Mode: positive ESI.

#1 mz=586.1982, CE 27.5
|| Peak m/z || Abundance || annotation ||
|| 67.055 || 0.10 || C5H7+ ||
|| 79.055 || 0.09 || C6H7+ ||
|| 84.082 || 0.18 ||  ||
|| 85.029 || 0.08 || C4H5O2+ ||
|| 91.055 || 0.25 || C7H7+ ||
|| 93.071 || 0.14 || C7H9+ ||
|| 119.049 || 0.29 || C8H7O+ ||
|| 121.065 || 0.26 || C8H9O+ ||
|| 137.060 || 0.35 || C8H9O2+ ||
|| 147.044 || 0.29 || C9H7O2+ ||
|| 149.060 || 0.13 || C9H9O2+ ||
|| 165.055 || 0.18 || C9H9O3+ ||
|| 167.070 || 0.19 || C9H11O3+ ||
|| 175.039 || 0.08 || C10H7O3+ ||
|| 193.050 || 1.00 || C10H9O4+ ||
|| 211.060 || 0.83 || C10H11O5+ ||
|| 371.098 || 0.78 ||  ||
|| 389.108 || 0.25 || C16H21O11+ ||
-> Ion formula probably C22H36NO17+. Class: Prenol lipids. Estimated probability 0.61.

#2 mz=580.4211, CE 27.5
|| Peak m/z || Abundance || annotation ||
|| 55.055 || 0.25 || C4H7+ ||
|| 67.055 || 0.65 || C5H7+ ||
|| 79.055 || 0.52 || C6H7+ ||
|| 81.034 || 0.63 || C5H5O+ ||
|| 81.071 || 0.70 || C6H9+ ||
|| 83.086 || 0.25 || C6H11+ ||
|| 91.055 || 0.48 || C7H7+ ||
|| 93.070 || 0.44 || C7H9+ ||
|| 95.050 || 0.28 || C6H7O+ ||
|| 95.086 || 0.38 || C7H11+ ||
|| 105.070 || 0.29 || C8H9+ ||
|| 107.086 || 0.24 || C8H11+ ||
|| 119.086 || 0.26 || C9H11+ ||
|| 193.123 || 0.53 || C12H17O2+ ||
|| 211.133 || 0.87 || C12H19O3+ ||
|| 285.170 || 0.90 || C15H25O5+ ||
|| 335.258 || 1.00 || C21H35O3+ ||
|| 545.384 || 0.79 || C33H53O6+ (loss of H2O + NH3) ||
-> Likely formula C33H54O7 ([M+NH4]+, ion C33H58NO7+). Estimated probability 0.99.

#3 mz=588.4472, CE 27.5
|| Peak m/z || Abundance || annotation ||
|| 55.055 || 0.17 || C4H7+ ||
|| 57.034 || 0.10 || C3H5O+ ||
|| 57.071 || 0.09 || C4H9+ ||
|| 67.055 || 0.12 || C5H7+ ||
|| 69.071 || 0.20 || C5H9+ ||
|| 79.055 || 0.08 || C6H7+ ||
|| 81.034 || 0.53 || C5H5O+ ||
|| 81.071 || 0.11 || C6H9+ ||
|| 83.086 || 0.25 || C6H11+ ||
|| 91.055 || 0.09 || C7H7+ ||
|| 93.070 || 0.07 || C7H9+ ||
|| 95.050 || 0.13 || C6H7O+ ||
|| 97.102 || 0.13 || C7H13+ ||
|| 119.086 || 0.07 || C9H11+ ||
|| 193.123 || 0.20 || C12H17O2+ ||
|| 267.159 || 1.00 || C15H23O4+ ||
|| 311.258 || 0.60 || C19H35O3+ ||
|| 503.373 || 0.47 || C31H51O5+ (loss of CH11NO3) ||
-> Likely formula C32H58O8 ([M+NH4]+, ion C32H62NO8+). Estimated probability 0.92.

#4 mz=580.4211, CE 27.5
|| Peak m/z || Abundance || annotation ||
|| 55.055 || 0.19 || C4H7+ ||
|| 67.055 || 0.52 || C5H7+ ||
|| 79.055 || 0.40 || C6H7+ ||
|| 81.034 || 0.50 || C5H5O+ ||
|| 81.071 || 0.45 || C6H9+ ||
|| 83.086 || 0.18 || C6H11+ ||
|| 91.055 || 0.31 || C7H7+ ||
|| 93.070 || 0.38 || C7H9+ ||
|| 95.050 || 0.19 || C6H7O+ ||
|| 95.086 || 0.37 || C7H11+ ||
|| 105.070 || 0.19 || C8H9+ ||
|| 107.086 || 0.22 || C8H11+ ||
|| 121.101 || 0.19 || C9H13+ ||
|| 193.123 || 0.34 || C12H17O2+ ||
|| 211.133 || 0.47 || C12H19O3+ ||
|| 285.170 || 0.44 || C15H25O5+ ||
|| 335.258 || 1.00 || C21H35O3+ ||
|| 545.384 || 1.00 || C33H53O6+ (loss of H2O + NH3) ||
-> Likely formula C33H54O7 ([M+NH4]+, ion C33H58NO7+). Estimated probability 0.99.

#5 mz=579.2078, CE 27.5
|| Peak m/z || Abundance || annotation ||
|| 78.047 || 0.02 ||  ||
|| 85.029 || 0.02 ||  ||
|| 115.055 || 0.03 ||  ||
|| 117.070 || 0.05 || C9H9+ ||
|| 123.045 || 0.04 || C7H7O2+ ||
|| 145.065 || 0.08 || C10H9O+ ||
|| 155.061 || 0.04 ||  ||
|| 167.071 || 1.00 || C9H11O3+ ||
|| 173.060 || 0.20 || C11H9O2+ ||
|| 181.050 || 0.22 || C9H9O4+ ||
|| 205.086 || 0.04 ||  ||
|| 233.081 || 0.05 || C13H13O4+ ||
|| 235.096 || 0.04 ||  ||
|| 387.144 || 0.14 || C21H23O7+ ||
|| 417.155 || 0.10 || C22H25O8+ ||
|| 579.208 || 0.56 || C28H35O13+ (precursor) ||
-> Ion formula C28H35O13+; adduct and structure open. Class: Lignan glycosides. Estimated probability 1.00.

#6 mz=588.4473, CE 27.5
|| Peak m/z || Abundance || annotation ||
|| 55.055 || 0.18 || C4H7+ ||
|| 57.034 || 0.12 || C3H5O+ ||
|| 57.071 || 0.09 || C4H9+ ||
|| 67.055 || 0.08 || C5H7+ ||
|| 69.071 || 0.17 || C5H9+ ||
|| 79.055 || 0.09 || C6H7+ ||
|| 81.034 || 0.56 || C5H5O+ ||
|| 81.071 || 0.10 || C6H9+ ||
|| 83.086 || 0.22 || C6H11+ ||
|| 91.055 || 0.12 || C7H7+ ||
|| 95.050 || 0.14 || C6H7O+ ||
|| 97.102 || 0.12 || C7H13+ ||
|| 105.070 || 0.09 || C8H9+ ||
|| 157.102 || 0.08 || C12H13+ ||
|| 193.122 || 0.17 || C12H17O2+ ||
|| 267.159 || 1.00 || C15H23O4+ ||
|| 311.258 || 0.52 || C19H35O3+ ||
|| 503.373 || 0.46 || C31H51O5+ (loss of CH11NO3) ||
-> Likely formula C32H58O8 ([M+NH4]+, ion C32H62NO8+). Estimated probability 0.92.

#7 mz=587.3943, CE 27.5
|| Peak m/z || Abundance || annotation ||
|| 55.055 || 0.24 || C4H7+ ||
|| 67.055 || 0.73 || C5H7+ ||
|| 79.055 || 0.58 || C6H7+ ||
|| 81.034 || 0.30 || C5H5O+ ||
|| 81.071 || 0.63 || C6H9+ ||
|| 91.055 || 0.38 || C7H7+ ||
|| 93.071 || 0.56 || C7H9+ ||
|| 95.050 || 0.62 || C6H7O+ ||
|| 95.086 || 0.43 || C7H11+ ||
|| 105.070 || 0.28 || C8H9+ ||
|| 107.086 || 0.25 || C8H11+ ||
|| 123.044 || 0.75 || C7H7O2+ ||
|| 145.101 || 0.22 || C11H13+ ||
|| 163.112 || 0.19 || C11H15O+ ||
|| 235.133 || 0.82 || C14H19O3+ ||
|| 309.170 || 0.50 || C17H25O5+ ||
|| 335.258 || 1.00 || C21H35O3+ ||
|| 569.384 || 0.67 || C35H53O6+ (loss of H2O) ||
-> Ion formula C35H55O7+; adduct and structure open. Estimated probability 0.97.

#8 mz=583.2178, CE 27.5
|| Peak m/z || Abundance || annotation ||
|| 91.055 || 0.02 ||  ||
|| 115.055 || 0.03 ||  ||
|| 117.070 || 0.03 ||  ||
|| 122.037 || 0.07 ||  ||
|| 137.060 || 1.00 || C8H9O2+ ||
|| 143.049 || 0.12 || C10H7O+ ||
|| 145.065 || 0.03 ||  ||
|| 151.039 || 0.09 || C8H7O3+ ||
|| 167.070 || 0.34 || C9H11O3+ ||
|| 173.060 || 0.05 || C11H9O2+ ||
|| 175.075 || 0.03 ||  ||
|| 181.050 || 0.14 || C9H9O4+ ||
|| 205.086 || 0.05 || C12H13O3+ ||
|| 235.096 || 0.04 ||  ||
|| 355.117 || 0.04 || C20H19O6+ ||
|| 357.133 || 0.09 || C20H21O6+ ||
|| 387.144 || 0.50 || C21H23O7+ ||
|| 583.218 || 0.13 || C31H35O11+ (precursor) ||
-> Ion formula C31H35O11+; adduct and structure open. Class: Furanoid lignans. Estimated probability 0.97.

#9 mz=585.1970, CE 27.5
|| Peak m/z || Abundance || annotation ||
|| 81.034 || 0.08 || C5H5O+ ||
|| 109.029 || 0.08 || C6H5O2+ ||
|| 111.045 || 0.14 || C6H7O2+ ||
|| 137.060 || 0.19 || C8H9O2+ ||
|| 146.073 || 0.08 ||  ||
|| 151.076 || 1.00 || C9H11O2+ ||
|| 165.091 || 0.08 || C10H13O2+ ||
|| 175.076 || 0.16 || C11H11O2+ ||
|| 177.091 || 0.19 || C11H13O2+ ||
|| 179.071 || 0.10 || C10H11O3+ ||
|| 189.091 || 0.15 || C12H13O2+ ||
|| 203.071 || 0.12 || C12H11O3+ ||
|| 212.047 || 0.12 || C13H8O3+• ||
|| 217.086 || 0.09 || C13H13O3+ ||
|| 227.070 || 0.51 || C14H11O3+ ||
|| 245.081 || 0.17 || C14H13O4+ ||
|| 463.176 || 0.46 || C27H27O7+ ||
|| 481.186 || 0.33 || C27H29O8+ ||
-> Ion formula C30H33O12+; adduct and structure open. Estimated probability 0.96.

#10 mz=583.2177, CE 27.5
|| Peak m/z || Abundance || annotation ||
|| 91.055 || 0.03 ||  ||
|| 115.054 || 0.04 || C9H7+ ||
|| 117.070 || 0.04 ||  ||
|| 122.037 || 0.07 ||  ||
|| 137.060 || 1.00 || C8H9O2+ ||
|| 143.049 || 0.10 || C10H7O+ ||
|| 145.065 || 0.03 ||  ||
|| 151.039 || 0.09 || C8H7O3+ ||
|| 167.071 || 0.30 || C9H11O3+ ||
|| 173.060 || 0.04 || C11H9O2+ ||
|| 175.076 || 0.03 ||  ||
|| 181.049 || 0.13 || C9H9O4+ ||
|| 205.086 || 0.05 || C12H13O3+ ||
|| 235.096 || 0.05 || C13H15O4+ ||
|| 355.117 || 0.03 ||  ||
|| 357.133 || 0.08 || C20H21O6+ ||
|| 387.144 || 0.54 || C21H23O7+ ||
|| 583.216 || 0.11 || C31H35O11+ (precursor) ||
-> Ion formula C31H35O11+; adduct and structure open. Class: Furanoid lignans. Estimated probability 0.97.

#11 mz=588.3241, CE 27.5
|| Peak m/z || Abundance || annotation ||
|| 69.071 || 0.07 || C5H9+ ||
|| 74.061 || 0.03 ||  ||
|| 86.097 || 1.00 || C5H12N+ ||
|| 126.055 || 0.08 || C6H8NO2+ ||
|| 148.060 || 0.03 ||  ||
|| 157.134 || 0.04 || C8H17N2O+ ||
|| 197.092 || 0.16 || C9H13N2O3+ ||
|| 215.103 || 0.05 || C9H15N2O4+ ||
|| 227.176 || 0.02 ||  ||
|| 261.145 || 0.09 || C11H21N2O5+ ||
|| 300.192 || 0.16 || C14H26N3O4+ ||
|| 328.187 || 0.35 || C15H26N3O5+ ||
|| 441.271 || 0.04 ||  ||
-> Likely formula C26H45N5O10 ([M+H]+, ion C26H46N5O10+). Class: Carboxylic acids and derivatives. Estimated probability 0.99.
Possible structures for C26H45N5O10 [M+H]+ (probability): CCC(C)C(NC(=O)C(C)NC(=O)C(NC(C)=O)C(C)O)C(=O)NC(C(=O)NC(CCC(=O)O)C(=O)O)C(C)CC (in silico), p=0.15; not listed, p=0.85

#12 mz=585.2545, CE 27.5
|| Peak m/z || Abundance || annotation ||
|| 67.055 || 0.40 || C5H7+ ||
|| 69.034 || 0.21 || C4H5O+ ||
|| 79.055 || 0.38 || C6H7+ ||
|| 81.034 || 0.29 || C5H5O+ ||
|| 81.071 || 0.71 || C6H9+ ||
|| 83.050 || 0.32 || C5H7O+ ||
|| 91.055 || 0.33 || C7H7+ ||
|| 93.071 || 0.49 || C7H9+ ||
|| 95.086 || 0.30 || C7H11+ ||
|| 97.029 || 0.27 || C5H5O2+ ||
|| 105.070 || 0.22 || C8H9+ ||
|| 133.102 || 0.19 || C10H13+ ||
|| 159.117 || 0.37 || C12H15+ ||
|| 177.127 || 0.38 || C12H17O+ ||
|| 195.138 || 0.22 || C12H19O2+ ||
|| 303.159 || 0.26 || C18H23O4+ ||
|| 321.170 || 1.00 || C18H25O5+ ||
|| 339.180 || 0.27 || C18H27O6+ ||
-> Ion formula C28H41O13+; adduct and structure open. Estimated probability 0.95.

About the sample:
Study organism: Forsythia viridissima
Mass spectrometer: Q Exactive
Dataset: Reference metabolome of Forsythia viridissima, several tissues, redundant spectra removed
